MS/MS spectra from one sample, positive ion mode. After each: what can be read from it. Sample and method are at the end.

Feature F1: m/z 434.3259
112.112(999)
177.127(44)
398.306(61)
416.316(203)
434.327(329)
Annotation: Composition C26H44NO4+; not identified further. Elutes at 887 s.
Peak assignments: 112.112 C7H14N+; 177.127 C12H17O+; 398.306 C26H40NO2+ (loss of 2 H2O); 416.316 C26H42NO3+ (loss of H2O); 434.327 precursor

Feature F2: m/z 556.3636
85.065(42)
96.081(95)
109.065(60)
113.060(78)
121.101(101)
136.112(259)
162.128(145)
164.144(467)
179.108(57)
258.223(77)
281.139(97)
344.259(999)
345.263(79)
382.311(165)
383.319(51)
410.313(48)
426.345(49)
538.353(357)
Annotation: Ion formula probably C33H50NO6+. Elutes at 844 s.
Peak assignments: 85.065 C5H9O+; 96.081 C6H10N+; 109.065 C7H9O+; 113.060 C6H9O2+; 121.101 C9H13+; 136.112 C9H14N+; 162.128 C11H16N+; 164.144 C11H18N+; 179.108 C11H15O2+; 258.223 C18H28N+; 281.139 C15H21O5+; 344.259 C22H34NO2+; 382.311 C26H40NO+ (loss of C7H10O5); 538.353 C33H48NO5+ (loss of H2O)

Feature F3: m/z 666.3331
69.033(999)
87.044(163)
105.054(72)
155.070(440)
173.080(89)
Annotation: Likely formula C30H48O15 ([M+NH4]+, ion C30H52NO15+). Elutes at 880 s.
Structure candidates for C30H48O15 [M+NH4]+, most likely first: CCOC(=O)CC(C)OC(=O)CC(C)OC(=O)CC(C)OC(=O)CC(C)OC(=O)CC(C)OC(=O)CC(C)OC(=O)CC(C)O (in silico) 17%; other 83%
Peak assignments: 69.033 C4H5O+; 87.044 C4H7O2+; 105.054 C4H9O3+; 155.070 C8H11O3+

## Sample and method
Source given for the study: environmental samples
Instrument: Q Exactive
Preparation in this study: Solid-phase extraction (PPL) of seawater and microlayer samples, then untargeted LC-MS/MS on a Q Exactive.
Sample: extract: solid-phase extraction (PPL); material: total organic matter; setting: seaspray mesocosm
Study: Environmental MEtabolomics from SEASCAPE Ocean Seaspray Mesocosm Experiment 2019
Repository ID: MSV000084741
